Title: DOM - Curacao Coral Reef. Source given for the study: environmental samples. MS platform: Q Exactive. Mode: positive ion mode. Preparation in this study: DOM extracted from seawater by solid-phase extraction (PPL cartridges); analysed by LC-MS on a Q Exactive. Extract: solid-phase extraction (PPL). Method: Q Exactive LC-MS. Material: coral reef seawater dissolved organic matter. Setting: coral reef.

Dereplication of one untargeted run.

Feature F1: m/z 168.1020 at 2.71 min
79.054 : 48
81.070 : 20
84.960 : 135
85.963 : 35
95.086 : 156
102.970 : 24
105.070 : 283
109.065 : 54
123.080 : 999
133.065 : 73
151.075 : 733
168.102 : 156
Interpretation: Composition C9H14NO2+; not identified further. Estimated probability 1.00.
Annotated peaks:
- 168.102 = C9H14NO2+ precursor
- 151.075 = C9H11O2+
- 133.065 = C9H9O+
- 123.080 = C8H11O+
- 109.065 = C7H9O+
- 105.070 = C8H9+
- 95.086 = C7H11+
- 79.054 = C6H7+

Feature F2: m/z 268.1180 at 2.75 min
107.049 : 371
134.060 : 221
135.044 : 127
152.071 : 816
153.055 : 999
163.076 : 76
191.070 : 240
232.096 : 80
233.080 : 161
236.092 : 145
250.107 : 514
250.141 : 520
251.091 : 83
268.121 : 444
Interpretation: Composition C13H18NO5+; not identified further. Estimated probability 0.99.
Annotated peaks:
- 268.121 = C13H18NO5+ precursor
- 251.091 = C13H15O5+
- 250.107 = C13H16NO4+
- 236.092 = C12H14NO4+
- 233.080 = C13H13O4+
- 232.096 = C13H14NO3+
- 191.070 = C11H11O3+
- 163.076 = C10H11O2+
- 153.055 = C8H9O3+
- 152.071 = C8H10NO2+
- 135.044 = C8H7O2+
- 134.060 = C8H8NO+
- 107.049 = C7H7O+

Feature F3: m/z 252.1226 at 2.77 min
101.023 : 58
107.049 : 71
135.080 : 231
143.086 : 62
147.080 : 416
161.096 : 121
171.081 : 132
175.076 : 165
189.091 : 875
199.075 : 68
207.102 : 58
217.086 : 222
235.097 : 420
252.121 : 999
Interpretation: Unassigned.

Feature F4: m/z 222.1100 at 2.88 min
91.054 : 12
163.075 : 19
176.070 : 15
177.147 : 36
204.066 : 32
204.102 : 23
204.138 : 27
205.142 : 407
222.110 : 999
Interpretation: Unassigned.

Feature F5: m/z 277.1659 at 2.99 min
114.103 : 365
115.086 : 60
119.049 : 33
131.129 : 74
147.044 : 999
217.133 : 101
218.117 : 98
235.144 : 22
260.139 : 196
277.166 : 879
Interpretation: Neutral formula C14H20N4O2 ([M+H]+); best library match Coumaroyl agmatine, SMILES NC(N)=NCCCCNC(=O)C=Cc1ccc(O)cc1. Isomers are not excluded. Class: Cinnamic acids and derivatives.
Annotated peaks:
- 277.166 = C14H21N4O2+ precursor
- 260.139 = C14H18N3O2+
- 235.144 = C13H19N2O2+
- 218.117 = C13H16NO2+
- 217.133 = C13H17N2O+
- 147.044 = C9H7O2+ coumaroyl acylium
- 131.129 = C5H15N4+
- 119.049 = C8H7O+
- 115.086 = C5H11N2O+
- 114.103 = C5H12N3+

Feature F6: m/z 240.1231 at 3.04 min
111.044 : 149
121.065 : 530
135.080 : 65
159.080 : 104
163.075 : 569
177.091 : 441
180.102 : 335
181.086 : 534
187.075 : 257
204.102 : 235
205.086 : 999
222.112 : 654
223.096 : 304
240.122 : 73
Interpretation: Composition C12H18NO4+; not identified further. Estimated probability 0.99.
Annotated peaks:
- 240.122 = C12H18NO4+ precursor
- 223.096 = C12H15O4+
- 222.112 = C12H16NO3+
- 205.086 = C12H13O3+
- 204.102 = C12H14NO2+
- 187.075 = C12H11O2+
- 181.086 = C10H13O3+
- 180.102 = C10H14NO2+
- 177.091 = C11H13O2+
- 163.075 = C10H11O2+
- 159.080 = C11H11O+
- 135.080 = C9H11O+
- 121.065 = C8H9O+
- 111.044 = C6H7O2+
